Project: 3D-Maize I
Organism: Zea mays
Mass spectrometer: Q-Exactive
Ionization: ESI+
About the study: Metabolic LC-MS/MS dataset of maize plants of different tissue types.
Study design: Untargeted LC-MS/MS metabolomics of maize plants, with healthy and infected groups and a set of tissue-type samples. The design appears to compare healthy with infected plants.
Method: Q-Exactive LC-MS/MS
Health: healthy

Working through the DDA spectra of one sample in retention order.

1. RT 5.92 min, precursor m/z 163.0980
1. 80.0378 31
2. 80.0506 34
3. 81.0453 387 (C4H5N2+ (C4H6N2 lost))
4. 82.0531 449
5. 83.0569 23
6. 83.0617 182
7. 95.0609 166 (C5H7N2+ (C3H4N2 lost))
8. 96.0571 39
9. 97.0765 138 (C5H9N2+ (C3H2N2 lost))
10. 98.0718 77 (C4H8N3+ (C4H3N lost))
11. 107.0608 66 (C6H7N2+ (C2H4N2 lost))
12. 109.0776 61
13. 110.0727 55
14. 111.0930 37
15. 113.9641 66
16. 120.0573 67
17. 121.0642 103 (C6H7N3+•)
18. 121.0778 86
19. 122.0715 999 (C6H8N3+ (C2H3N lost))
20. 123.0671 109 (C5H7N4+ (C3H4 lost))
21. 123.0796 522 (C6H9N3+•)
22. 124.0876 205 (C6H10N3+ (C2HN lost))
23. 131.9758 53
24. 136.0887 273
25. 138.1043 50
26. 140.0819 204
27. 146.0732 55
28. 147.0678 22
29. 148.0766 23
30. 148.0868 141
31. 163.0978 874 (C8H11N4+ (precursor))
Annotation: Composition C8H11N4+; not identified further. Confidence 1.00.

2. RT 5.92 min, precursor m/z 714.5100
1. 79.0548 179 (C6H7+)
2. 81.0705 415 (C6H9+)
3. 83.0860 135 (C6H11+)
4. 85.1018 174 (C6H13+)
5. 89.0603 226
6. 91.0555 42 (C7H7+)
7. 93.0704 250 (C7H9+)
8. 95.0860 415 (C7H11+)
9. 97.1026 113
10. 107.0858 126 (C8H11+)
11. 109.1015 224 (C8H13+)
12. 119.0873 110
13. 120.9675 37
14. 121.1014 211 (C9H13+)
15. 123.1185 150
16. 133.0875 90
17. 133.1025 74 (C10H13+)
18. 135.1184 92
19. 137.1341 42
20. 147.1181 70 (C11H15+)
21. 149.1335 39
22. 175.1505 70
23. 239.2377 55 (C16H31O+)
24. 282.2841 111
25. 304.2634 426 (C20H34NO+)
26. 305.2715 90
27. 313.2758 41 (C19H37O3+)
28. 335.2633 35
29. 337.2761 38
30. 447.3513 42
31. 573.4876 999 (C37H65O4+ (C2H8NO4P lost))
32. 574.4904 557
33. 575.5018 123
34. 599.5013 358
35. 600.5087 189
36. 617.4572 149 (C34H66O7P+ (C5H7NO lost))
Annotation: Fragments are those of a phosphatidylethanolamine. Mass fits PE 34:3, C39H72NO8P, as [M+H]+.

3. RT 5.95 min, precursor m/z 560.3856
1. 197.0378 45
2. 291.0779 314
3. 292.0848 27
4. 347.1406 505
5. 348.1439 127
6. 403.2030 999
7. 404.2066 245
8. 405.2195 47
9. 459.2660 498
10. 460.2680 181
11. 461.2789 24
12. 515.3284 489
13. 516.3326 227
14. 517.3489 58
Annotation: Not annotated.

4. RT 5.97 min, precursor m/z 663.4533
1. 327.0775 262
2. 328.0811 52
3. 383.1403 471 (C22H24O4P+)
4. 384.1438 121
5. 439.2030 648 (C26H32O4P+)
6. 440.2064 209
7. 441.2098 20
8. 495.2656 999 (C30H40O4P+ (C12H24 lost))
9. 496.2689 375
10. 497.2717 43
11. 551.3281 573 (C34H48O4P+ (C8H16 lost))
12. 552.3315 249
13. 553.3342 32
14. 607.3906 371 (C38H56O4P+ (C4H8 lost))
15. 608.3939 183
16. 609.3972 26
17. 663.4529 85 (C42H64O4P+ (precursor))
Annotation: [M+H]+ of Tris(2,4-di-tert-butylphenyl)phosphate (C42H63O4P); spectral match. CC(C)(C)c1ccc(OP(=O)(Oc2ccc(C(C)(C)C)cc2C(C)(C)C)Oc2ccc(C(C)(C)C)cc2C(C)(C)C)c(C(C)(C)C)c1 A positional isomer or stereoisomer could give the same spectrum.

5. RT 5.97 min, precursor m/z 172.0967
1. 86.0606 38
2. 87.0446 999 (C4H7O2+ (C4H7NO lost))
3. 88.0479 48
4. 100.1125 164 (C6H14N+ (C2O3 lost))
5. 128.1435 87
6. 133.0636 22
7. 172.0967 255 (C8H14NO3+ (precursor))
Annotation: Composition C8H14NO3+; not identified further. Confidence 0.99.

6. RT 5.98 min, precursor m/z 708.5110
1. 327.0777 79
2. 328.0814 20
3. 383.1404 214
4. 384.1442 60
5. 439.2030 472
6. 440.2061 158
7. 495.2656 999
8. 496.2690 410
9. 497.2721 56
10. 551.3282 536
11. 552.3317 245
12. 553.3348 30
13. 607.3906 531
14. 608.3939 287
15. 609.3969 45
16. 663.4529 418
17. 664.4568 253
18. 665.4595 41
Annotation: No annotation.

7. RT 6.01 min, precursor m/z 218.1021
1. 86.0606 198 (C4H8NO+ (C5H8O4 lost))
2. 87.0446 670 (C4H7O2+ (C5H9NO3 lost))
3. 110.0727 59
4. 111.0451 21
5. 111.0803 24
6. 112.0769 59 (C6H10NO+ (C3H6O4 lost))
7. 120.0565 20
8. 130.0876 20
9. 134.0727 22
10. 135.0680 68
11. 136.0885 61
12. 137.0838 77
13. 155.0719 30
14. 158.0812 999 (C7H12NO3+ (C2H4O2 lost))
15. 159.0846 100
16. 161.0838 29
17. 172.0970 152 (C8H14NO3+ (CH2O2 lost))
18. 175.0997 20
19. 176.0958 75
20. 177.1020 22
21. 177.1159 68
22. 178.1105 59
23. 179.0945 34
Annotation: Ion C9H16NO5+, likely [M+H]+ of C9H15NO5; structure open. Confidence 0.97.

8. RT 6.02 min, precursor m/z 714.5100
1. 79.0558 181
2. 81.0714 395
3. 83.0871 141
4. 85.1029 137
5. 91.0553 62 (C7H7+)
6. 93.0715 212
7. 95.0872 480
8. 97.1024 45 (C7H13+)
9. 105.0707 40 (C8H9+)
10. 107.0874 181
11. 109.1030 239
12. 119.0868 50 (C9H11+)
13. 120.9673 44
14. 121.1030 201
15. 123.1188 144
16. 133.1029 124
17. 135.1181 46 (C10H15+)
18. 145.1030 43
19. 147.1181 51 (C11H15+)
20. 239.2404 35
21. 261.2257 43
22. 282.2843 106
23. 304.2694 583
24. 305.2708 64
25. 313.2768 48
26. 335.2618 38
27. 447.3526 43
28. 573.4868 999
29. 574.4919 522
30. 575.5114 138
31. 599.5027 482
32. 600.5068 244
33. 601.5280 69
34. 617.4684 188
35. 618.4730 45
36. 632.9589 34
Annotation: Fragments are those of a phosphatidylethanolamine. Mass fits PE 34:3, C39H72NO8P, as [M+H]+. Only the total of carbons and double bonds is known.

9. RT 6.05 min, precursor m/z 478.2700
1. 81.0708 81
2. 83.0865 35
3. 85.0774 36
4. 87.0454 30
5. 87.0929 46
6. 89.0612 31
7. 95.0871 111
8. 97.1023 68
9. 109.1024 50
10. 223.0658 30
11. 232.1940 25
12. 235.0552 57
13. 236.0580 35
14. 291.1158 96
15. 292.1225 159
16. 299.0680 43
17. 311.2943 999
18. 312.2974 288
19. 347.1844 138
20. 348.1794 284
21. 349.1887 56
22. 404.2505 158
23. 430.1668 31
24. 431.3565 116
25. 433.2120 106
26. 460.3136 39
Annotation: No annotation.

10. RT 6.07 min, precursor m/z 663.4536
1. 327.0776 207
2. 328.0816 41
3. 383.1403 357 (C22H24O4P+)
4. 384.1438 95
5. 439.2030 571 (C26H32O4P+)
6. 440.2061 179
7. 495.2655 999 (C30H40O4P+ (C12H24 lost))
8. 496.2689 355
9. 497.2706 36
10. 551.3281 539 (C34H48O4P+ (C8H16 lost))
11. 552.3316 230
12. 553.3344 34
13. 607.3909 331 (C38H56O4P+ (C4H8 lost))
14. 608.3940 169
15. 609.3960 25
16. 663.4529 91 (C42H64O4P+ (precursor))
Annotation: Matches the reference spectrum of Tris(2,4-di-tert-butylphenyl)phosphate. Formula C42H63O4P, ion [M+H]+, structure CC(C)(C)c1ccc(OP(=O)(Oc2ccc(C(C)(C)C)cc2C(C)(C)C)Oc2ccc(C(C)(C)C)cc2C(C)(C)C)c(C(C)(C)C)c1. No standard was run, so an isomer is possible.

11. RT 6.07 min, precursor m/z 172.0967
1. 86.0606 35
2. 87.0446 999 (C4H7O2+ (C4H7NO lost))
3. 88.0479 52
4. 92.0374 22
5. 100.1125 144 (C6H14N+ (C2O3 lost))
6. 128.1435 88
7. 133.0634 23
8. 172.0967 231 (C8H14NO3+ (precursor))
Annotation: Composition C8H14NO3+; not identified further. Confidence 0.99.

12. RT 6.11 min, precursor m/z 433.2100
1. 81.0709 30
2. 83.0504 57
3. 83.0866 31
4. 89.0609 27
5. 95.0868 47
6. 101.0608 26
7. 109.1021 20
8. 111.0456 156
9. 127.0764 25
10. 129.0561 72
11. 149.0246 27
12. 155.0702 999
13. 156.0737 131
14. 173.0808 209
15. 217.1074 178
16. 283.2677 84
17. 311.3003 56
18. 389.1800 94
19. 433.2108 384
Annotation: Unassigned.

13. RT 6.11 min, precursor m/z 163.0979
1. 81.0453 405 (C4H5N2+ (C4H6N2 lost))
2. 82.0540 403
3. 83.0609 159 (C4H7N2+ (C4H4N2 lost))
4. 95.0619 158
5. 97.0764 136 (C5H9N2+ (C3H2N2 lost))
6. 98.0728 65
7. 107.0608 73 (C6H7N2+ (C2H4N2 lost))
8. 108.0569 36
9. 109.0775 46
10. 110.0730 53
11. 111.0802 26
12. 111.0930 37
13. 113.9653 62
14. 116.0723 48
15. 120.0573 55
16. 121.0642 84
17. 121.0762 104 (C7H9N2+ (CH2N2 lost))
18. 122.0715 999 (C6H8N3+ (C2H3N lost))
19. 123.0675 103 (C5H7N4+ (C3H4 lost))
20. 123.0796 462 (C6H9N3+•)
21. 124.0886 156
22. 125.0965 44
23. 131.9757 52
24. 136.0888 351
25. 138.0677 21
26. 138.1037 30
27. 140.0818 158
28. 146.0732 49
29. 148.0764 25
30. 148.0889 128
31. 163.0978 919 (C8H11N4+ (precursor))
Annotation: Composition C8H11N4+; not identified further. Confidence 1.00.

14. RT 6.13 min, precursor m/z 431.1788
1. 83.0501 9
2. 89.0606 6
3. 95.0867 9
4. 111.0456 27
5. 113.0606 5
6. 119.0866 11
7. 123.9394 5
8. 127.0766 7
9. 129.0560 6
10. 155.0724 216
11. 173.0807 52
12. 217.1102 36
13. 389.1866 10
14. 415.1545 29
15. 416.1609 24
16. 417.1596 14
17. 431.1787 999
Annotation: No annotation.

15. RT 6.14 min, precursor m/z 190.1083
1. 80.0508 122
2. 81.0458 40
3. 83.0616 32
4. 85.0773 69
5. 86.0615 67
6. 87.0446 764 (C4H7O2+ (C4H9NO2 lost))
7. 95.0615 36
8. 98.0725 34
9. 107.0618 93
10. 108.0562 137
11. 109.0776 128
12. 110.0717 228
13. 111.0797 134
14. 112.0878 44
15. 121.9675 33
16. 122.0716 119
17. 123.9654 33
18. 124.0872 185
19. 130.0864 410 (C6H12NO2+ (C2H4O2 lost))
20. 132.0568 29
21. 134.0733 97
22. 136.0881 35
23. 145.0988 29
24. 148.0768 41
25. 148.0888 196
26. 148.9971 52
27. 149.0254 101
28. 149.0821 999 (C6H13O4+ (C2H3N lost))
29. 150.0913 132
30. 150.1044 132
31. 151.0979 154 (C6H15O4+ (C2HN lost))
32. 163.1002 76
33. 167.0087 88
34. 173.0826 137
35. 175.1002 64
36. 190.1089 301 (C8H16NO4+ (precursor))
Annotation: Composition C8H16NO4+; not identified further. Confidence 0.91.

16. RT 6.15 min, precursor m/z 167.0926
1. 81.0454 20
2. 83.0610 32
3. 84.0814 24
4. 85.0767 33
5. 97.0764 34
6. 98.0718 31
7. 109.0764 83 (C6H9N2+ (CH2N2O lost))
8. 110.0720 30
9. 111.0920 80 (C6H11N2+ (CN2O lost))
10. 112.0875 28
11. 122.0715 37
12. 123.0919 22
13. 124.0872 121 (C6H10N3+ (HNCO lost))
14. 125.0824 999 (C5H9N4+ (C2H2O lost))
15. 125.1067 26
16. 126.0861 61
17. 126.1026 46
18. 150.1026 100
19. 167.0926 128 (C7H11N4O+ (precursor))
Annotation: Ion C7H11N4O+, likely [M+H]+ of C7H10N4O; structure open. Confidence 0.94.
Structure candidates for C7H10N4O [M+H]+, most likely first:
- CC(=O)Nc1nc(C)nc(C)n1 (in silico), p=6%
- CC(=O)Nc1nnc(C)c(C)n1 (in silico), p=5%
- N-[6-(methylamino)pyrimidin-4-yl]acetamide, CNc1cc(NC(C)=O)ncn1, p=4%
- not listed, p=85%

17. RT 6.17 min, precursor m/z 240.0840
1. 81.0708 45 (C6H9+ (C3H6NNaO5 lost))
2. 87.0445 615 (C4H7O2+ (C5H8NNaO3 lost))
3. 89.0610 62 (C4H9O2+ (C5H6NNaO3 lost))
4. 95.0868 21
5. 103.0766 35
6. 158.0813 255 (C7H12NO3+ (C2H3NaO2 lost))
7. 159.0680 34
8. 172.0967 999 (C8H14NO3+ (CHNaO2 lost))
9. 173.0883 26
10. 173.1026 123
11. 200.0962 64
12. 223.1719 33
13. 240.0876 74 (C9H15NNaO5+ (precursor))
Annotation: Ion C9H15NNaO5+, likely [M+Na]+ of C9H15NO5; structure open. Another ion of the same compound would help confirm this. Confidence 0.92.

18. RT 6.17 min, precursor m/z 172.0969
1. 86.0606 35
2. 87.0446 999 (C4H7O2+ (C4H7NO lost))
3. 88.0479 51
4. 100.1125 180 (C6H14N+ (C2O3 lost))
5. 128.1435 102
6. 133.0633 22
7. 172.0968 244 (C8H14NO3+ (precursor))
Annotation: Composition C8H14NO3+; not identified further. Confidence 0.99.
